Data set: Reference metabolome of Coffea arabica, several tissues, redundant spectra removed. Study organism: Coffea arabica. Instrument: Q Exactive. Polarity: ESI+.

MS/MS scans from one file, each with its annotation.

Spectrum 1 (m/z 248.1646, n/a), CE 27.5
118.066 46 C8H8N+
121.065 14 C8H9O+
132.081 17 C9H10N+
146.096 21 C10H12N+
176.143 111 C12H18N+ (loss of C3H4O2)
190.086 93 C11H12NO2+ (loss of C4H10)
202.159 20 C14H20N+ (loss of CH2O2)
204.102 46 C12H14NO2+ (loss of C3H8)
218.118 46 C13H16NO2+ (loss of C2H6)
248.165 999 C15H22NO2+ (precursor)
Likely formula C15H21NO2 ([M+H]+, ion C15H22NO2+).

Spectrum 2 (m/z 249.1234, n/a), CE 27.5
72.045 410 C3H6NO+
118.065 52 C8H8N+
119.073 66
134.097 999 C9H12N+
160.112 266 C11H14N+ (loss of C2H3NO3)
203.118 104 C12H15N2O+ (loss of CH2O2)
205.134 307 C12H17N2O+ (loss of CO2)
231.113 123 C13H15N2O2+ (loss of H2O)
232.097 287 C13H14NO3+ (loss of NH3)
249.124 900 C13H17N2O3+ (precursor)
The ion is C13H17N2O3+.

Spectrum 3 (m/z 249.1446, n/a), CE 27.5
82.066 114 C5H8N+
84.081 93 C5H10N+
87.056 71 C3H7N2O+
124.076 79 C7H10NO+
128.071 241 C6H10NO2+
141.102 112 C7H13N2O+
142.086 141 C7H12NO2+
170.081 279 C8H12NO3+ (loss of C2H9NO2)
187.108 999 C8H15N2O3+ (loss of C2H6O2)
231.134 65 C10H19N2O4+ (loss of H2O)
Ion formula probably C10H21N2O5+.

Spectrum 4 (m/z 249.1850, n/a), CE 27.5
95.086 191 C7H11+
107.086 200 C8H11+
109.102 125 C8H13+
119.086 251 C9H11+
121.101 124 C9H13+
133.101 299 C10H13+
147.117 211 C11H15+
203.180 999 C15H23+ (loss of CH2O2)
205.195 152 C15H25+ (loss of CO2)
249.185 197 C16H25O2+ (precursor)
Likely formula C16H24O2 ([M+H]+, ion C16H25O2+).

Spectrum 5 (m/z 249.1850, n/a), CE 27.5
95.086 133 C7H11+
105.070 136 C8H9+
119.086 250 C9H11+
133.101 207 C10H13+
143.086 224
147.117 142 C11H15+
185.133 999 C14H17+ (loss of C2H8O2)
203.143 489 C14H19O+ (loss of C2H6O)
203.180 803 C15H23+ (loss of CH2O2)
249.185 140 C16H25O2+ (precursor)
Likely formula C16H24O2 ([M+H]+, ion C16H25O2+).

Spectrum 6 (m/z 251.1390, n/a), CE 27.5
84.045 283 C4H6NO+
86.097 47 C5H12N+
98.985 121
105.070 999 C8H9+
122.097 399 C8H12N+
130.050 40 C5H8NO3+
205.134 57 C12H17N2O+ (loss of CH2O2)
234.112 287 C13H16NO3+ (loss of NH3)
251.139 156 C13H19N2O3+ (precursor)
Likely formula C13H18N2O3 ([M+H]+, ion C13H19N2O3+).
Possible structures for C13H18N2O3 [M+H]+ (probability): 23% 2-amino-5-oxo-5-(2-phenylethylamino)pentanoic acid, NC(CCC(=O)NCCc1ccccc1)C(=O)O (in silico); 77% something else

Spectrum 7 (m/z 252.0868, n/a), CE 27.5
53.039 39 C4H5+
95.050 38 C6H7O+
102.055 65 C4H8NO2+
105.034 999 C7H5O+
120.081 34
130.050 31 C5H8NO3+
192.065 31
206.081 80 C11H12NO3+ (loss of CH2O2)
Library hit: 2-(phenylcarbonylamino)pentanedioic acid; C12H13NO5; [M+H]+; O=C(O)CCC(N=C(O)c1ccccc1)C(=O)O.

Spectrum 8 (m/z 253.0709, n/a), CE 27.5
97.029 454 C5H5O2+
98.985 112
121.029 999 C7H5O2+
235.060 31
253.071 62 C12H13O6+ (precursor)
The ion is C12H13O6+.

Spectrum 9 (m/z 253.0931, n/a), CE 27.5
69.046 41 C3H5N2+
122.071 97 C6H8N3+
150.066 305 C7H8N3O+
207.088 999 C9H11N4O2+ (loss of CH2O2)
253.093 647 C10H13N4O4+ (precursor)
Likely formula C10H12N4O4 ([M+H]+, ion C10H13N4O4+).
Possible structures for C10H12N4O4 [M+H]+ (probability): 19% 2-(1,3,7-trimethyl-2,6-dioxopurin-8-yl)acetic acid, Cn1c(=O)c2c(nc(CC(=O)O)n2C)n(C)c1=O; 10% CC(C(=O)O)c1nc2c([nH]1)c(=O)n(C)c(=O)n2C (in silico); 4% 2-(1,3,9-trimethyl-2,6-dioxopurin-8-yl)acetic acid, Cn1c(=O)c2nc(CC(=O)O)n(C)c2n(C)c1=O; 67% something else

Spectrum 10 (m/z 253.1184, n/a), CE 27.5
84.045 341 C4H6NO+
109.053 198 C6H7NO+•
124.076 999 C7H10NO+
130.050 74 C5H8NO3+
236.092 32
Likely formula C12H16N2O4 ([M+H]+, ion C12H17N2O4+). Likely class: Carboxylic acids and derivatives.
Possible structures for C12H16N2O4 [M+H]+ (probability): 19% COc1ccccc1NC(=O)CCC(N)C(=O)O (in silico); 81% something else

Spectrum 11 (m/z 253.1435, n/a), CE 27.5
67.055 260 C5H7+
81.071 257 C6H9+
91.055 212 C7H7+
98.985 306
105.070 177 C8H9+
107.086 156 C8H11+
109.102 266 C8H13+
133.101 352 C10H13+
151.112 212 C10H15O+
253.143 999 C14H21O4+ (precursor)
The ion is C14H21O4+.

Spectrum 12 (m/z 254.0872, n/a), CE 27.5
56.966 62
61.029 54 C2H5O2+
71.013 65 C3H3O2+
75.045 141 C3H7O2+
98.985 47
103.039 155 C4H7O3+
131.034 46 C5H7O4+
159.029 408 C6H7O5+ (loss of C2H9NO3)
219.050 999 C8H11O7+ (loss of H2O + NH3)
249.028 71
Likely formula C8H12O8 ([M+NH4]+, ion C8H16NO8+).
Possible structures for C8H12O8 [M+NH4]+ (probability): 13% COC(=O)C(O)C(O)(C(=O)OC)C(=O)OC (in silico); 9% COC(=O)C(O)C(O)(CC(=O)O)C(=O)OC; 78% something else

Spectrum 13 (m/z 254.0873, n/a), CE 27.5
56.966 34
61.029 45 C2H5O2+
71.014 73 C3H3O2+
75.045 130 C3H7O2+
87.045 42 C4H7O2+
103.039 148 C4H7O3+
131.034 61 C5H7O4+
159.029 483 C6H7O5+ (loss of C2H9NO3)
219.050 999 C8H11O7+ (loss of H2O + NH3)
249.028 31
Likely formula C8H12O8 ([M+NH4]+, ion C8H16NO8+).
Possible structures for C8H12O8 [M+NH4]+ (probability): 13% COC(=O)C(O)C(O)(C(=O)OC)C(=O)OC (in silico); 9% COC(=O)C(O)C(O)(CC(=O)O)C(=O)OC; 78% something else

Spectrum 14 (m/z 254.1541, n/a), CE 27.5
91.055 86 C7H7+
93.071 158 C7H9+
103.055 96 C8H7+
121.065 999 C8H9O+
134.097 449 C9H12N+
254.154 576 C17H20NO+ (precursor)
The ion is C17H20NO+.

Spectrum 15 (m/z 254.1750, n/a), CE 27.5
72.082 78 C4H10N+
93.070 62 C7H9+
103.055 33
121.065 999 C8H9O+
192.138 568 C12H18NO+ (loss of C2H6O2)
236.165 62 C14H22NO2+ (loss of H2O)
254.175 261 C14H24NO3+ (precursor)
Likely formula C14H23NO3 ([M+H]+, ion C14H24NO3+).

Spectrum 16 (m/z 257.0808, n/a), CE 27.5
79.055 28 C6H7+ (piece *c1ccccc1)
103.055 206 C8H7+
107.050 33 C7H7O+
131.049 410 C9H7O+
153.018 916 C7H5O4+
257.081 999 C15H13O4+ (precursor)
C15H12O4, seen as [M+H]+. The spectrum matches Pinocembrin, O=C1CC(c2ccccc2)Oc2cc(O)cc(O)c21 (MSI level 2).

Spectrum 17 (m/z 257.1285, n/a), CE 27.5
186.115 79 C12H14N2+•
200.094 80
201.139 135 C13H17N2+ (loss of C2O2)
212.107 106 C14H14NO+ (loss of CH3NO)
228.089 107 C13H12N2O2+•
229.099 132
229.134 425 C14H17N2O+ (loss of CO)
241.098 70 C14H13N2O2+ (loss of CH4)
242.105 81 C14H14N2O2+•
257.129 999 C15H17N2O2+ (precursor)
The ion is C15H17N2O2+.

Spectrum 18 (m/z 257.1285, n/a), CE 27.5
186.115 79 C12H14N2+•
200.094 80
201.139 135 C13H17N2+ (loss of C2O2)
212.107 106 C14H14NO+ (loss of CH3NO)
228.089 107 C13H12N2O2+•
229.099 132
229.134 425 C14H17N2O+ (loss of CO)
241.098 70 C14H13N2O2+ (loss of CH4)
242.105 81 C14H14N2O2+•
257.129 999 C15H17N2O2+ (precursor)
The ion is C15H17N2O2+.

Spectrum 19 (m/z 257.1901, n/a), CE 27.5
105.070 283 C8H9+
121.101 840 C9H13+
131.086 353 C10H11+
135.081 246 C9H11O+
145.101 385 C11H13+
157.101 229 C12H13+
159.117 208 C12H15+ (loss of C6H10O)
199.148 283 C15H19+ (loss of C3H6O)
239.180 261 C18H23+ (loss of H2O)
257.190 999 C18H25O+ (precursor)
The ion is C18H25O+.

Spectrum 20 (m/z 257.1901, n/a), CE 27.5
93.070 196 C7H9+
105.070 242 C8H9+
107.086 174 C8H11+
119.086 229 C9H11+
121.101 849 C9H13+
135.081 266 C9H11O+
157.101 185 C12H13+
173.133 220 C13H17+ (loss of C5H8O)
199.148 354 C15H19+ (loss of C3H6O)
257.190 999 C18H25O+ (precursor)
The ion is C18H25O+. Likely class: Prenol lipids.

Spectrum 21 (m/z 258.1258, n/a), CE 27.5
55.019 43 C3H3O+
68.050 41 C4H6N+
106.066 42 C7H8N+
108.081 101 C7H10N+
122.060 122 C7H8NO+
136.076 165 C8H10NO+
171.045 157 C8H10ClNO+•
176.143 132 C12H18N+ (loss of CH3ClO2)
240.115 999 C13H19ClNO+ (loss of H2O)
258.125 47 C13H21ClNO2+ (precursor)
Likely formula C13H20ClNO2 ([M+H]+, ion C13H21ClNO2+).

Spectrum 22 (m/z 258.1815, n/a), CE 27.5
81.045 342 C4H5N2+
84.081 121 C5H10N+
95.061 117 C5H7N2+
104.107 119 C5H14NO+
124.087 332 C6H10N3+
125.071 192 C6H9N2O+
129.102 156 C6H13N2O+
163.039 147
240.171 164 C12H22N3O2+ (loss of H2O)
258.181 999 C12H24N3O3+ (precursor)
Ion formula probably C12H24N3O3+.

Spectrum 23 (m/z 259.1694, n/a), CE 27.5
91.055 233 C7H7+
105.070 316 C8H9+
107.086 155 C8H11+
119.086 419 C9H11+
131.086 192 C10H11+
133.101 224 C10H13+
145.101 168 C11H13+
171.117 162 C13H15+ (loss of C4H8O2)
213.164 999 C16H21+ (loss of CH2O2)
259.170 557 C17H23O2+ (precursor)
The ion is C17H23O2+.

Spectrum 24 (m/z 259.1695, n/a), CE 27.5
79.055 72 C6H7+
97.065 101 C6H9O+
107.086 152 C8H11+
119.086 179 C9H11+
131.086 93 C10H11+
171.117 112 C13H15+ (loss of C4H8O2)
177.091 136 C11H13O2+ (loss of C6H10)
213.164 999 C16H21+ (loss of CH2O2)
231.174 147 C16H23O+ (loss of CO)
259.169 560 C17H23O2+ (precursor)
The ion is C17H23O2+.

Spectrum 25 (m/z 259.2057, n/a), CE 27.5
69.071 373 C5H9+
71.050 298 C4H7O+
105.070 307 C8H9+
119.086 659 C9H11+
133.101 360 C10H13+
145.101 355 C11H13+
159.117 315 C12H15+
161.133 412 C12H17+ (loss of C6H10O)
175.148 999 C13H19+ (loss of C5H8O)
259.206 941 C18H27O+ (precursor)
The ion is C18H27O+.

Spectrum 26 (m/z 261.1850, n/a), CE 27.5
81.071 47 C6H9+
93.070 64 C7H9+
107.086 65 C8H11+
119.086 68 C9H11+
121.101 47 C9H13+
145.101 72 C11H13+
159.117 66 C12H15+
173.133 74 C13H17+ (loss of C4H8O2)
215.180 999 C16H23+ (loss of CH2O2)
261.185 430 C17H25O2+ (precursor)
The ion is C17H25O2+.

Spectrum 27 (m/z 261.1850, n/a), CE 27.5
81.071 47 C6H9+
93.070 64 C7H9+
107.086 65 C8H11+
119.086 68 C9H11+
121.101 47 C9H13+
145.101 72 C11H13+
159.117 66 C12H15+
173.133 74 C13H17+ (loss of C4H8O2)
215.180 999 C16H23+ (loss of CH2O2)
261.185 430 C17H25O2+ (precursor)
The ion is C17H25O2+.

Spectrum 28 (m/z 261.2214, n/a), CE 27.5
67.055 274 C5H7+
79.055 368 C6H7+
81.071 384 C6H9+
93.070 506 C7H9+
95.086 268 C7H11+
107.086 314 C8H11+
121.101 334 C9H13+
135.117 248 C10H15+
243.211 238 C18H27+ (loss of H2O)
261.222 999 C18H29O+ (precursor)
The ion is C18H29O+.

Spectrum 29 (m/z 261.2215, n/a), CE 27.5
67.055 349 C5H7+
79.055 431 C6H7+
81.071 431 C6H9+
93.070 670 C7H9+
95.086 331 C7H11+
107.086 388 C8H11+
121.101 385 C9H13+
135.117 323 C10H15+
243.211 274 C18H27+ (loss of H2O)
261.221 999 C18H29O+ (precursor)
The ion is C18H29O+.

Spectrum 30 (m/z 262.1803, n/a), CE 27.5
70.066 31 C4H8N+
87.045 269 C4H7O2+
118.065 95 C8H8N+
132.081 23
132.102 24
146.096 27 C10H12N+
150.113 20
176.144 638 C12H18N+ (loss of C4H6O2)
193.159 25
262.180 999 C16H24NO2+ (precursor)
The ion is C16H24NO2+.

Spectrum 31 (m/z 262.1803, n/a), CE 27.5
70.066 45 C4H8N+
87.045 280 C4H7O2+
88.076 49 C4H10NO+
118.065 101 C8H8N+
132.102 77 C6H14NO2+
146.097 30 C10H12N+
150.113 70
176.143 646 C12H18N+ (loss of C4H6O2)
218.211 29
262.180 999 C16H24NO2+ (precursor)
The ion is C16H24NO2+.

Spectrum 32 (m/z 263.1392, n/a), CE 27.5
84.045 153 C4H6NO+
85.029 233 C4H5O2+
98.976 40
102.055 113 C4H8NO2+
118.065 43 C8H8N+
120.081 51 C8H10N+
130.050 999 C5H8NO3+
134.097 939 C9H12N+
163.039 93 C9H7O3+
263.139 213 C14H19N2O3+ (precursor)
The ion is C14H19N2O3+.

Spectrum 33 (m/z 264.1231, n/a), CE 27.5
55.055 59 C4H7+
82.066 357 C5H8N+
85.029 430 C4H5O2+
118.065 74 C8H8N+
119.073 59
128.071 999 C6H10NO2+
134.097 685 C9H12N+
163.039 36
177.055 33
264.123 732 C14H18NO4+ (precursor)
The ion is C14H18NO4+.

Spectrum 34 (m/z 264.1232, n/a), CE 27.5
57.034 43 C3H5O+
85.029 640 C4H5O2+
118.065 86 C8H8N+
119.073 87
131.034 46 C5H7O4+
134.097 999 C9H12N+
264.123 905 C14H18NO4+ (precursor)
Ion formula probably C14H18NO4+.

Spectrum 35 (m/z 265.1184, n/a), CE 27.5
84.045 438 C4H6NO+
91.055 322 C7H7+
118.065 757 C8H8N+
119.049 171 C8H7O+
130.050 86 C5H8NO3+
135.100 89
136.076 999 C8H10NO+
174.092 93 C11H12NO+ (loss of C2H5NO3)
202.086 160 C12H12NO2+ (loss of CH5NO2)
248.092 123 C13H14NO4+ (loss of NH3)
Likely formula C13H16N2O4 ([M+H]+, ion C13H17N2O4+).
Possible structures for C13H16N2O4 [M+H]+ (probability): 13% NC(CCC(=O)NCC(=O)c1ccccc1)C(=O)O (in silico); 3% Phenylacetylglutamine, NC(=O)CCC(NC(=O)Cc1ccccc1)C(=O)O; 84% something else

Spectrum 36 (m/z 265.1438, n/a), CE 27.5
105.070 66 C8H9+
117.034 155 C8H5O+
119.086 100 C9H11+
135.081 89 C9H11O+
145.029 491 C9H5O2+
149.060 63 C9H9O2+
175.076 80 C11H11O2+ (loss of C4H10O2)
177.055 999 C10H9O3+ (loss of C5H12O)
247.133 77 C15H19O3+ (loss of H2O)
248.129 70
Ion formula probably C15H21O4+.

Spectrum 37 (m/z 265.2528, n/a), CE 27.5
55.055 342 C4H7+
67.055 372 C5H7+
69.071 526 C5H9+
81.071 452 C6H9+
83.086 394 C6H11+
95.086 438 C7H11+
97.102 267 C7H13+
121.101 319 C9H13+
247.242 292 C18H31+ (loss of H2O)
265.253 999 C18H33O+ (precursor)
Likely formula C18H34O2 ([M+H-H2O]+, ion C18H33O+). Likely class: Fatty Acyls.

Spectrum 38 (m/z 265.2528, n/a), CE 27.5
55.055 393 C4H7+
67.055 386 C5H7+
69.071 596 C5H9+
81.071 501 C6H9+
83.086 447 C6H11+
95.086 527 C7H11+
121.102 412 C9H13+
135.117 302 C10H15+
247.242 330 C18H31+ (loss of H2O)
265.253 999 C18H33O+ (precursor)
Likely formula C18H34O2 ([M+H-H2O]+, ion C18H33O+).
